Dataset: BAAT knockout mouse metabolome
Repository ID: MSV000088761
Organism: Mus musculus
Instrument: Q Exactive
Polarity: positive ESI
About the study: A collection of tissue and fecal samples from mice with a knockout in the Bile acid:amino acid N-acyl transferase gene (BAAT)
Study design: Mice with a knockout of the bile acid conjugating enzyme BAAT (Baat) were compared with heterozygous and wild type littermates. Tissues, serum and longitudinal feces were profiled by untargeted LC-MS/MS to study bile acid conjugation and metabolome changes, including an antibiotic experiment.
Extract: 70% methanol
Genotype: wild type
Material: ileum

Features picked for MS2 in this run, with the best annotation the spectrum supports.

Scan(spectrum_id=1, prec_mz=350.1627, rt_sec=235, charge_state="1+", mz_values=[350.1625, 332.1519, 258.1149, 230.1206, 212.1099, 154.1226, 132.0112, 109.1012, 97.0105, 95.0853, 93.0697, 86.0057, 67.0542, 56.0496], intensity_values=[1000, 585, 309, 241, 491, 170, 498, 203, 379, 139, 192, 596, 243, 222], ann=["C15H28NO6S+ precursor", "C15H26NO5S+ loss of H2O", "C12H20NO3S+ loss of C3H8O3", "C11H20NO2S+", "C11H18NOS+", "C9H16NO+", "C4H6NO2S+", "C8H13+", "C5H5S+", "C7H11+", "C7H9+", "C3H4NS+", "C5H7+", "C3H6N+"])
Result: Likely formula C15H27NO6S ([M+H]+, ion C15H28NO6S+).
Possible structures for C15H27NO6S [M+H]+ (probability): O=C(CCCCCCCC1NC(C(=O)O)CS1)OCC(O)CO (in silico) (0.21); none of these (0.79)

Scan(spectrum_id=2, prec_mz=529.3336, rt_sec=241, charge_state="1+", mz_values=[529.3321, 383.2646, 355.2689, 270.1807, 260.1593, 213.1594, 185.1641, 171.1129, 143.1178, 124.0866, 86.0963, 84.0808, 72.0807, 70.0650], intensity_values=[72, 75, 71, 223, 136, 73, 88, 360, 152, 49, 533, 82, 1000, 279], ann=["C24H45N6O7+ precursor", "C19H35N4O4+", "C18H35N4O3+", "C13H24N3O3+", "C11H22N3O4+", "C11H21N2O2+", "C10H21N2O+", "C8H15N2O2+", "C7H15N2O+", "C6H10N3+", "C5H12N+", "C5H10N+", "C4H10N+", "C4H8N+"])
Result: Likely formula C24H44N6O7 ([M+H]+, ion C24H45N6O7+). Class: Carboxylic acids and derivatives.

Scan(spectrum_id=3, prec_mz=533.2748, rt_sec=246, charge_state="1+", mz_values=[416.1954, 232.1289, 215.1024, 198.0758, 189.0690, 173.0915, 152.0705, 143.1176, 104.0526, 87.0552, 86.0963, 72.0807, 69.0698, 56.0496], intensity_values=[76, 233, 90, 96, 129, 67, 117, 109, 203, 130, 1000, 94, 79, 92], ann=["C17H30N5O5S+", "C9H18N3O4+", "C9H15N2O4+", "C9H12NO4+", "", "C7H13N2O3+", "C8H10NO2+", "C7H15N2O+", "C4H10NS+", "C3H7N2O+", "C5H12N+", "C4H10N+", "C5H9+", "C3H6N+"])
Result: Likely formula C22H40N6O7S ([M+H]+, ion C22H41N6O7S+). Class: Carboxylic acids and derivatives.
Possible structures for C22H40N6O7S [M+H]+ (probability): CCC(C)C(NC(=O)CNC(=O)C(N)CCSC)C(=O)NC(CC(N)=O)C(=O)NC(C(=O)O)C(C)C (in silico) (0.17); none of these (0.83)

Scan(spectrum_id=4, prec_mz=459.2632, rt_sec=251, charge_state="1+", mz_values=[344.2000, 245.1313, 245.1069, 217.1367, 215.1389, 169.1333, 129.1019, 124.1116, 116.0705, 104.0528, 86.0963, 72.0807, 70.0651, 61.0107], intensity_values=[263, 1000, 77, 751, 466, 727, 76, 247, 675, 145, 995, 619, 401, 89], ann=["C16H30N3O3S+", "", "", "C10H21N2OS+", "C10H19N2O3+", "C9H17N2O+", "C6H13N2O+", "C8H14N+", "C5H10NO2+", "C4H10NS+", "C5H12N+", "C4H10N+", "C4H8N+", "C2H5S+"])
Result: Likely formula C21H38N4O5S ([M+H]+, ion C21H39N4O5S+). Class: Carboxylic acids and derivatives.

Scan(spectrum_id=5, prec_mz=536.2727, rt_sec=251, charge_state="1+", mz_values=[353.1819, 294.1442, 277.1176, 276.1331, 231.1120, 215.1395, 197.1279, 166.0863, 120.0808, 101.0708, 86.0963, 84.0443, 83.0602, 70.0651], intensity_values=[198, 216, 285, 338, 163, 187, 251, 179, 696, 753, 1000, 915, 201, 459], ann=["C16H25N4O5+", "C14H20N3O4+", "C14H17N2O4+", "C14H18N3O3+", "C13H15N2O2+", "C10H19N2O3+", "C10H17N2O2+", "C9H12NO2+", "C8H10N+", "C4H9N2O+", "C5H12N+", "C4H6NO+", "C4H7N2+", "C4H8N+"])
Result: Likely formula C25H37N5O8 ([M+H]+, ion C25H38N5O8+).
Possible structures for C25H37N5O8 [M+H]+ (probability): CC(C)CC(NC(=O)C(N)CCC(=O)O)C(=O)NC(CCC(N)=O)C(=O)NC(Cc1ccccc1)C(=O)O (in silico) (0.15); none of these (0.85)

Scan(spectrum_id=6, prec_mz=866.4042, rt_sec=255, charge_state="1+", mz_values=[866.4031, 263.1022, 170.0599, 159.0914, 147.1125, 132.0808, 130.0861, 130.0650, 129.1021, 120.0807, 84.0806, 70.0651], intensity_values=[236, 138, 51, 323, 53, 78, 68, 50, 58, 1000, 181, 64], ann=["C41H56N9O12+ precursor", "C13H15N2O4+", "C11H8NO+", "C10H11N2+", "C6H15N2O2+", "C9H10N+", "C6H12NO2+", "C9H8N+", "C6H13N2O+", "C8H10N+", "C5H10N+", "C4H8N+"])
Result: Likely formula C41H55N9O12 ([M+H]+, ion C41H56N9O12+). Class: Polypeptides.
Possible structures for C41H55N9O12 [M+H]+ (probability): CC(=O)NC(C)C(=O)NC(Cc1ccccc1)C(=O)NC(CC(=O)O)C(=O)NCC(=O)NC(C(=O)NC(Cc1c[nH]c2ccccc12)C(=O)NC(CCCCN)C(=O)O)C(C)O (in silico) (0.12); none of these (0.88)

Scan(spectrum_id=7, prec_mz=353.1157, rt_sec=268, charge_state="1+", mz_values=[353.1151, 335.1052, 289.1002, 206.0629, 170.0269, 166.0862, 160.0425, 142.0320, 120.0806, 114.0371, 97.0106, 91.0620, 85.0284, 80.0493], intensity_values=[222, 51, 298, 66, 278, 129, 161, 1000, 422, 245, 132, 54, 96, 367], ann=["C16H21N2O5S+ precursor", "C16H19N2O4S+ loss of H2O", "C15H17N2O2S+ loss of CH2O2 + H2O", "C11H12NOS+", "C7H8NO2S+", "C9H12NO2+", "C6H10NO2S+", "C6H8NOS+", "C8H10N+", "C5H8NS+", "C5H5S+", "", "C4H5O2+", "C5H6N+"])
Result: The ion is C16H21N2O5S+. Class: Carboxylic acids and derivatives.
Possible structures for C16H22N2O6S [M+H-H2O]+ (probability): O=C(O)CCC(O)NC(CS)C(=O)NC(Cc1ccccc1)C(=O)O (in silico) (0.13); none of these (0.87)

Scan(spectrum_id=8, prec_mz=519.3095, rt_sec=279, charge_state="1+", mz_values=[484.2723, 466.2619, 448.2485, 323.2365, 281.2255, 185.1324, 159.1170, 133.1012, 126.0219, 107.0857, 105.0699, 95.0854, 91.0686, 86.0963], intensity_values=[98, 1000, 288, 215, 150, 93, 145, 117, 614, 103, 107, 152, 138, 201], ann=["C25H42NO6S+ loss of H2O + NH3", "C25H40NO5S+ loss of 2 H2O + NH3", "", "", "C21H29+", "C14H17+", "C12H15+", "C10H13+", "C2H8NO3S+", "C8H11+", "C8H9+", "C7H11+", "", "C5H12N+"])
Result: Likely formula C25H43NO7S ([M+NH4]+, ion C25H47N2O7S+). Class: Steroids and steroid derivatives.
Possible structures for C25H43NO7S [M+NH4]+ (probability): CC(CC(=O)NCCS(=O)(=O)O)C1CCC2C3C(O)CC4CC(O)CCC4(C)C3CC(O)C12C (0.16); CC(CC(=O)NCCS(=O)(=O)O)C1CCC2C3C(O)C(O)C4CC(O)CCC4(C)C3CCC12C (in silico) (0.12); CC12CCC(O)CC1CC(O)C1C2CC(O)C2(C)C(CCCC(=O)NCCS(=O)(=O)O)CCC12 (0.04); none of these (0.68)

Scan(spectrum_id=9, prec_mz=218.1207, rt_sec=292, charge_state="1+", mz_values=[218.1206, 201.0943, 172.1149, 116.0530, 114.1277, 105.0001, 95.0854, 87.0261, 86.9897, 76.0215, 69.0698, 67.0541, 58.9950, 55.0544], intensity_values=[1000, 909, 280, 89, 763, 144, 484, 407, 302, 172, 152, 128, 476, 288], ann=["C10H20NO2S+ precursor", "C10H17O2S+ loss of NH3", "C9H18NS+ loss of CH2O2", "C5H10NS+", "C7H16N+", "C3H5O2S+", "C7H11+", "C4H7S+", "C3H3OS+", "C2H6NS+", "C5H9+", "C5H7+", "C2H3S+", "C4H7+"])
Result: Likely formula C10H19NO2S ([M+H]+, ion C10H20NO2S+). Class: Carboxylic acids and derivatives.
Possible structures for C10H19NO2S [M+H]+ (probability): 2-hexyl-1,3-thiazolidine-4-carboxylic acid, CCCCCCC1NC(C(=O)O)CS1 (0.38); none of these (0.62)

Scan(spectrum_id=10, prec_mz=434.2562, rt_sec=295, charge_state="1+", mz_values=[434.2562, 416.2452, 398.2349, 370.2395, 352.2295, 109.1012, 107.0855, 97.0106, 95.0854, 93.0697, 81.0697, 79.0541, 76.0216, 67.0542], intensity_values=[1000, 659, 222, 166, 255, 131, 146, 197, 187, 258, 285, 174, 128, 254], ann=["C21H40NO6S+ precursor", "C21H38NO5S+ loss of H2O", "C21H36NO4S+ loss of 2 H2O", "C20H36NO3S+ loss of CH2O2 + H2O", "C20H34NO2S+ loss of CH6O4", "C8H13+", "C8H11+", "C5H5S+", "C7H11+", "C7H9+", "C6H9+", "C6H7+", "C2H6NS+", "C5H7+"])
Result: Best ion formula, uncertain: C21H40NO6S+.

Scan(spectrum_id=11, prec_mz=316.1569, rt_sec=298, charge_state="1+", mz_values=[316.1574, 298.1464, 270.1518, 203.1276, 139.1115, 133.1010, 132.0116, 121.1013, 93.0697, 91.0623, 86.0058, 81.0698, 79.0540, 56.0496], intensity_values=[1000, 186, 136, 211, 135, 143, 221, 140, 132, 134, 178, 251, 133, 146], ann=["C15H26NO4S+ precursor", "C15H24NO3S+ loss of H2O", "C14H24NO2S+ loss of CH2O2", "C10H19O4+", "C9H15O+", "C10H13+", "C4H6NO2S+", "C9H13+", "C7H9+", "", "C3H4NS+", "C6H9+", "C6H7+", "C3H6N+"])
Result: The ion is C15H26NO4S+.
Possible structures for C15H25NO4S [M+H]+ (probability): O=C(O)CCCCCCC=CCCC1NC(C(=O)O)CS1 (in silico) (0.11); none of these (0.89)

Scan(spectrum_id=12, prec_mz=309.2265, rt_sec=300, charge_state="1+", mz_values=[281.0914, 263.0810, 206.0826, 117.0909, 59.0493, 57.0337], intensity_values=[100, 445, 138, 170, 1000, 64], ann=["", "", "", "C6H13O2+", "C3H7O+", "C3H5O+"])
Result: Likely formula C15H32O6 ([M+H]+, ion C15H33O6+). Class: Organooxygen compounds.
Possible structures for C15H32O6 [M+H]+ (probability): PPG (5), CC(O)COC(C)COC(C)COC(C)COC(C)CO (0.11); OCCCOCCCOCCCOCCCOCCCO (0.05); none of these (0.84)
